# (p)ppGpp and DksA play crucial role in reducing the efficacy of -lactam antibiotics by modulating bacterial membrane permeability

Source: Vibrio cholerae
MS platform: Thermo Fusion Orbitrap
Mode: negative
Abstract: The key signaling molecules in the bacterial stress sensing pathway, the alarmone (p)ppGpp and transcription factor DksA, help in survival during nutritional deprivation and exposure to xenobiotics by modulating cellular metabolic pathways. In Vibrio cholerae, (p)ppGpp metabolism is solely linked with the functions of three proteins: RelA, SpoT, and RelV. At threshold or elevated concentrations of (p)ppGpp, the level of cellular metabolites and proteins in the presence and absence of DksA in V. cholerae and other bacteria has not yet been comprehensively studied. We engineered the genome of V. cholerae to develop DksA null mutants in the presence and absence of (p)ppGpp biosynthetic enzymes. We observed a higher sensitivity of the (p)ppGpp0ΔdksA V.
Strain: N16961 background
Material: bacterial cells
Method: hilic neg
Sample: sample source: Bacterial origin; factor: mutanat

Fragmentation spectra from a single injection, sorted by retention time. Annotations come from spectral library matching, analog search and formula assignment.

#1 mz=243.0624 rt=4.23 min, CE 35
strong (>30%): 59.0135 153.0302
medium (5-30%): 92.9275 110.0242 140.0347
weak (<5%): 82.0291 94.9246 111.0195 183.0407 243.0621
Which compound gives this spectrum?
The ion is C9H11N2O6-.
Assigned peaks: 59.0135 C2H3O2- (C7H8N2O4 lost); 110.0242 C5H4NO2- (C4H7NO4 lost); 140.0347 C6H6NO3- (C3H5NO3 lost); 153.0302 C6H5N2O3- (C3H6O3 lost); 183.0407 C7H7N2O4- (C2H4O2 lost); 243.0621 precursor

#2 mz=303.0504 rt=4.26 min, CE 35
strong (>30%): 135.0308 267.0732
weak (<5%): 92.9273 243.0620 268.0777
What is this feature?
Likely formula C10H12N4O5 ([M+Cl]-, ion C10H12ClN4O5-).
Chance of each structure for C10H12N4O5 [M+Cl]-: 0.21 Inosine, O=c1nc[nH]c2c1ncn2C1OC(CO)C(O)C1O; 0.06 Allopurinol riboside, OCC1OC(n2ncc3c(O)ncnc32)C(O)C1O; 0.73 other
Assigned peaks: 135.0308 C5H3N4O- (C5H9ClO4 lost); 267.0732 C10H11N4O5- (HCl lost)

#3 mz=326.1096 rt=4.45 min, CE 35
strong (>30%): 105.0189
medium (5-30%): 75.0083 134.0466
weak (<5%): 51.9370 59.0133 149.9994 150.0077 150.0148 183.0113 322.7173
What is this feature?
The ion is C11H20NO10-. Another ion of the same compound would help confirm this.
Assigned peaks: 75.0083 C2H3O3-; 105.0189 C3H5O4-

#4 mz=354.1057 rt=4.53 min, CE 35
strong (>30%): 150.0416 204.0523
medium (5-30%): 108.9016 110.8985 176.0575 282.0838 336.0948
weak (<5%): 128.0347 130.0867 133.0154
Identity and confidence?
The ion is C13H16N5O7-.
Assigned peaks: 150.0416 C5H4N5O-; 176.0575 C7H6N5O- (C6H10O6 lost); 204.0523 C8H6N5O2- (C5H10O5 lost); 282.0838 C10H12N5O5- (C3H4O2 lost); 336.0948 C13H14N5O6- (H2O lost)

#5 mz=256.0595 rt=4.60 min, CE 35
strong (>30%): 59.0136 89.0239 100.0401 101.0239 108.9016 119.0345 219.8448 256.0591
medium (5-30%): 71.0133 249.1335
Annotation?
Likely formula C8H15NO6 ([M+Cl]-, ion C8H15ClNO6-). Likely class: Organooxygen compounds.
Chance of each structure for C8H15NO6 [M+Cl]-: 0.30 N-acetylglucosamine, CC(=O)NC1C(O)OC(CO)C(O)C1O; 0.09 N-Acetyl-D-Mannosamine, CC(=O)NC(C=O)C(O)C(O)C(O)CO; 0.61 other
Assigned peaks: 59.0136 C2H3O2- (C6H12ClNO4 lost); 71.0133 C3H3O2- (C5H12ClNO4 lost); 89.0239 C3H5O3- (C5H10ClNO3 lost); 100.0401 C4H6NO2- (C4H9ClO4 lost); 101.0239 C4H5O3- (C4H10ClNO3 lost); 119.0345 C4H7O4- (C4H8ClNO2 lost); 256.0591 precursor

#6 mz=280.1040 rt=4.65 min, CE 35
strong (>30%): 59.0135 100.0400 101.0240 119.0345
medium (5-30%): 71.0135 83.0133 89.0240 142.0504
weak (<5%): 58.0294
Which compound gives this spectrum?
The ion is C10H18NO8-.
Assigned peaks: 58.0294 C2H4NO-; 59.0135 C2H3O2-; 71.0135 C3H3O2-; 83.0133 C4H3O2- (C6H15NO6 lost); 89.0240 C3H5O3- (C7H13NO5 lost); 100.0400 C4H6NO2- (C6H12O6 lost); 101.0240 C4H5O3- (C6H13NO5 lost); 119.0345 C4H7O4- (C6H11NO4 lost); 142.0504 C6H8NO3- (C4H10O5 lost)

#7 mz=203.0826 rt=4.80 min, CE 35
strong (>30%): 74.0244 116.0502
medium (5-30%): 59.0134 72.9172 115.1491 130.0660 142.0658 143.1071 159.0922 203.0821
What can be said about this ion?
[M-H]- of Tryptophan (C11H12N2O2); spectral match. NC(Cc1c[nH]c2ccccc12)C(=O)O.
Assigned peaks: 74.0244 C2H4NO2- glycinate; 116.0502 C8H6N- (C3H5NO2 lost); 130.0660 C9H8N- (C2H3NO2 lost); 142.0658 C10H8N- (CH3NO2 lost); 159.0922 C10H11N2- (CO2 lost); 203.0821 precursor

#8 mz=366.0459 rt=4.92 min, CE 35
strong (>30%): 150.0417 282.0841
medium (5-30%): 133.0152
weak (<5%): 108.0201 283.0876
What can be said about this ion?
Unknown.

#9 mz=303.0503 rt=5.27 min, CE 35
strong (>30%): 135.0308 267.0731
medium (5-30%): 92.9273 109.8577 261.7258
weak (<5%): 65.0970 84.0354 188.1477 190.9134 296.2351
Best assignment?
Likely formula C10H12N4O5 ([M+Cl]-, ion C10H12ClN4O5-).
Chance of each structure for C10H12N4O5 [M+Cl]-: 0.21 Inosine, O=c1nc[nH]c2c1ncn2C1OC(CO)C(O)C1O; 0.06 Allopurinol riboside, OCC1OC(n2ncc3c(O)ncnc32)C(O)C1O; 0.73 other
Assigned peaks: 135.0308 C5H3N4O- (C5H9ClO4 lost); 267.0731 C10H11N4O5- (HCl lost)

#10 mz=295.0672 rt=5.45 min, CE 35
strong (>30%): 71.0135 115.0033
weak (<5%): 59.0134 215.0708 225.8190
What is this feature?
Likely formula C10H16O10 ([M-H]-, ion C10H15O10-).
Chance of each structure for C10H16O10 [M-H]-: 0.14 O=C(O)C=CC(=O)OC(O)C(O)C(O)C(O)C(O)CO; 0.07 Malic acid-1-O-glucopyranoside, O=C(O)CC(OC1OC(CO)C(O)C(O)C1O)C(=O)O; 0.03 O=CC(OC(=O)C(O)CC(=O)O)C(O)C(O)C(O)CO; 0.76 other
Assigned peaks: 59.0134 C2H3O2-; 71.0135 C3H3O2-; 115.0033 C4H3O4- (C6H12O6 lost)

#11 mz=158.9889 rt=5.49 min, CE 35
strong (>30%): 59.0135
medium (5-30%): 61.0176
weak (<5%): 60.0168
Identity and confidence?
Unassigned.

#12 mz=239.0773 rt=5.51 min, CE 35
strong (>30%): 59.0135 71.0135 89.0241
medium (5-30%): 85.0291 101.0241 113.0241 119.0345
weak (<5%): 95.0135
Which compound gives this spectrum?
The ion is C8H15O8-.
Assigned peaks: 59.0135 C2H3O2- (C6H12O6 lost); 71.0135 C3H3O2- (C5H12O6 lost); 85.0291 C4H5O2- (C4H10O6 lost); 89.0241 C3H5O3- (C5H10O5 lost); 101.0241 C4H5O3- (C4H10O5 lost); 113.0241 C5H5O3- (C3H10O5 lost); 119.0345 C4H7O4- (C4H8O4 lost)

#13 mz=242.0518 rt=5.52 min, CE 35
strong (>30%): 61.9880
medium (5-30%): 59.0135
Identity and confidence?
The ion is C6H12NO9-.
Assigned peaks: 59.0135 C2H3O2- (C4H9NO7 lost)

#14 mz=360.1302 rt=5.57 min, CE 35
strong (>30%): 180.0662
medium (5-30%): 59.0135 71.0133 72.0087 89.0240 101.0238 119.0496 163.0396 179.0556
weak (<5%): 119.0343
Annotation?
The ion is best explained as C15H22NO9-.
Assigned peaks: 59.0135 C2H3O2-; 71.0133 C3H3O2-; 72.0087 C2H2NO2-; 89.0240 C3H5O3-; 101.0238 C4H5O3-; 119.0343 C4H7O4-; 119.0496 C8H7O-; 163.0396 C9H7O3- (C6H15NO6 lost); 179.0556 C6H11O6- (C9H11NO3 lost); 180.0662 C9H10NO3- (C6H12O6 lost)

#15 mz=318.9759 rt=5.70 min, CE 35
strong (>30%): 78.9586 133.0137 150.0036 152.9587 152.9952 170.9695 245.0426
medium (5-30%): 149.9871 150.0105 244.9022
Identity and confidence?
Not annotated.

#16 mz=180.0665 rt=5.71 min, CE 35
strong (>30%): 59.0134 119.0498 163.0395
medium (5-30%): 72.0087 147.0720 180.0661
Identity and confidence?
The ion is C9H10NO3-. Likely class: Carboxylic acids and derivatives.
Assigned peaks: 59.0134 C2H3O2- (C7H7NO lost); 72.0087 C2H2NO2- (C7H8O lost); 119.0498 C8H7O- (CH3NO2 lost); 163.0395 C9H7O3- (NH3 lost); 180.0661 precursor

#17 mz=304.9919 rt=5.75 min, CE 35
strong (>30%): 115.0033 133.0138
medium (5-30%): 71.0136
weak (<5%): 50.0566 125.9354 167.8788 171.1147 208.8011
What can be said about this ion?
Ion C6H10O12P-; neutral C6H11O12P, RDBE 2; structure open.
Assigned peaks: 71.0136 C3H3O2-; 115.0033 C4H3O4- (C2H7O8P lost); 133.0138 C4H5O5- (C2H5O7P lost)

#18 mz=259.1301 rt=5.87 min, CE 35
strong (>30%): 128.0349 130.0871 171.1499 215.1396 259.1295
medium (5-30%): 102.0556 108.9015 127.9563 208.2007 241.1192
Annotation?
The ion is C11H19N2O5-. Likely class: Carboxylic acids and derivatives.
Assigned peaks: 102.0556 C4H8NO2- (C7H11NO3 lost); 128.0349 C5H6NO3- (C6H13NO2 lost); 130.0871 C6H12NO2- (C5H7NO3 lost); 171.1499 C9H19N2O- (C2O4 lost); 215.1396 C10H19N2O3- (CO2 lost); 241.1192 C11H17N2O4- (H2O lost); 259.1295 precursor

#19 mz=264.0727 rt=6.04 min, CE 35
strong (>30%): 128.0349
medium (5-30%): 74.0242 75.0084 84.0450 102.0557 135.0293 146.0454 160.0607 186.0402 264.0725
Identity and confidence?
The ion is C9H14NO8-. Likely class: Carboxylic acids and derivatives.
Assigned peaks: 74.0242 C2H4NO2- (C7H10O6 lost); 75.0084 C2H3O3- (C7H11NO5 lost); 84.0450 C4H6NO- (C5H8O7 lost); 102.0557 C4H8NO2- (C5H6O6 lost); 128.0349 C5H6NO3- (C4H8O5 lost); 135.0293 C4H7O5- (C5H7NO3 lost); 146.0454 C5H8NO4- (C4H6O4 lost); 160.0607 C6H10NO4- (C3H4O4 lost); 186.0402 C7H8NO5- (C2H6O3 lost); 264.0725 precursor

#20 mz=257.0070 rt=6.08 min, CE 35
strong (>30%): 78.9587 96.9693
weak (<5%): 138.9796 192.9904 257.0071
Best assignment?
The ion is C6H10O9P-.
Assigned peaks: 78.9587 O3P- (C6H10O6 lost); 96.9693 H2O4P- (C6H8O5 lost); 257.0071 precursor

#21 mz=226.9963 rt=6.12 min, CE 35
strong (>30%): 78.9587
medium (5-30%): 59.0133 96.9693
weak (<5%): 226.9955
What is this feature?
Likely formula C5H9O8P ([M-H]-, ion C5H8O8P-).
Assigned peaks: 59.0133 C2H3O2- (C3H5O6P lost); 78.9587 O3P- (C5H8O5 lost); 96.9693 H2O4P- (C5H6O4 lost); 226.9955 precursor

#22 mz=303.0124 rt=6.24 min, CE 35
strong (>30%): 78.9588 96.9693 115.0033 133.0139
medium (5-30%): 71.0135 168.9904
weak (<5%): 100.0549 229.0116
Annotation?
The ion is C7H12O11P-.
Assigned peaks: 71.0135 C3H3O2-; 78.9588 O3P-; 96.9693 H2O4P-; 115.0033 C4H3O4- (C3H9O7P lost); 133.0139 C4H5O5- (C3H7O6P lost); 168.9904 C3H6O6P- (C4H6O5 lost)

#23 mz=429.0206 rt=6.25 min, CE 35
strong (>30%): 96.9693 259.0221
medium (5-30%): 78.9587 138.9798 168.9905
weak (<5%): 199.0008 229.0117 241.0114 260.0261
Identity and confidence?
Best ion formula, uncertain: C9H19O15P2-. Likely class: Organooxygen compounds.
Assigned peaks: 78.9587 O3P-; 96.9693 H2O4P-; 138.9798 C2H4O5P-; 168.9905 C3H6O6P-; 259.0221 C6H12O9P- (C3H7O6P lost)

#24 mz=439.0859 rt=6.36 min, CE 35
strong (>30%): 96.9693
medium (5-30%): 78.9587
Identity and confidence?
Likely formula C12H25O15P ([M-H]-, ion C12H24O15P-).
Chance of each structure for C12H25O15P [M-H]-: 0.07 O=P(O)(O)OC(O)C(O)C(O)C(O)C(O)COC1OC(CO)C(O)C(O)C1O (in silico); 0.03 O=P(O)(O)OCC(O)C(O)C(O)C(O)C(O)OCC1OC(O)C(O)C(O)C1O (in silico); 0.90 other
Assigned peaks: 78.9587 O3P-; 96.9693 H2O4P-

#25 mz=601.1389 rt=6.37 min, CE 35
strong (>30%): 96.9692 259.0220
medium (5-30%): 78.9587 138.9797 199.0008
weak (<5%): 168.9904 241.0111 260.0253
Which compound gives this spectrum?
Ion C18H34O20P-; neutral C18H35O20P, RDBE 2; structure open.
Assigned peaks: 78.9587 O3P-; 96.9692 H2O4P-; 138.9797 C2H4O5P-; 168.9904 C3H6O6P-; 199.0008 C4H8O7P-; 259.0220 C6H12O9P-

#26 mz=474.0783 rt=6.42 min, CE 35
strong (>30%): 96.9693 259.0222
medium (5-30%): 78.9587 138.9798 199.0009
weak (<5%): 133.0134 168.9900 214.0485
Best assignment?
Precursor ion composition C11H26NO15P2-; no structure assigned.
Assigned peaks: 78.9587 O3P-; 96.9693 H2O4P-; 138.9798 C2H4O5P-; 168.9900 C3H6O6P-; 199.0009 C4H8O7P-; 259.0222 C6H12O9P-

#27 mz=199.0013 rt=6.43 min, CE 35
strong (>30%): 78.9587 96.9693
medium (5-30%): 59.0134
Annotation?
The ion is C4H8O7P-.
Assigned peaks: 59.0134 C2H3O2- (C2H5O5P lost); 78.9587 O3P- (C4H8O4 lost); 96.9693 H2O4P- (C4H6O3 lost)

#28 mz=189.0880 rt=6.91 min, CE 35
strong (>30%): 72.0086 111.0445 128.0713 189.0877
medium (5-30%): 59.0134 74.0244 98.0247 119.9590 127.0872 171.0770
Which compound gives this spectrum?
Likely formula C7H14N2O4 ([M-H]-, ion C7H13N2O4-).
Chance of each structure for C7H14N2O4 [M-H]-: 0.43 2,6-diaminopimelic acid, NC(CCCC(N)C(=O)O)C(=O)O; 0.19 2,5-diamino-3-methylhexanedioic acid, CC(CC(N)C(=O)O)C(N)C(=O)O; 0.07 2,5-diaminoheptanedioic acid, NC(CCC(N)C(=O)O)CC(=O)O; 0.03 2,4-diaminoheptanedioic acid, NC(CCC(=O)O)CC(N)C(=O)O; 0.28 other
Assigned peaks: 59.0134 C2H3O2- (C5H10N2O2 lost); 72.0086 C2H2NO2- (C5H11NO2 lost); 74.0244 C2H4NO2- (C5H9NO2 lost); 98.0247 C4H4NO2- (C3H9NO2 lost); 111.0445 C6H7O2- (CH6N2O2 lost); 127.0872 C6H11N2O- (CH2O3 lost); 128.0713 C6H10NO2- (CH3NO2 lost); 171.0770 C7H11N2O3- (H2O lost); 189.0877 precursor

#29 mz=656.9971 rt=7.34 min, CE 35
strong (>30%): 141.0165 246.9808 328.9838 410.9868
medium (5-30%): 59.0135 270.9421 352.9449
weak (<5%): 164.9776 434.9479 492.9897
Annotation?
Unknown.

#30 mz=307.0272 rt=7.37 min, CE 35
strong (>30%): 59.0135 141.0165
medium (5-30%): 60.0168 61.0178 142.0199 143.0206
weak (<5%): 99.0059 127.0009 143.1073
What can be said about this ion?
No confident match or formula.

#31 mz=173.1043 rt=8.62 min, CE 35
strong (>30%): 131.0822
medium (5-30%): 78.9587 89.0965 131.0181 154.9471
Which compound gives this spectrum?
Likely formula C6H14N4O2 ([M-H]-, ion C6H13N4O2-).
Chance of each structure for C6H14N4O2 [M-H]-: 0.13 Arginine, NC(N)=NCCCC(N)C(=O)O; 0.87 other
Assigned peaks: 131.0822 C5H11N2O2- (CH2N2 lost)
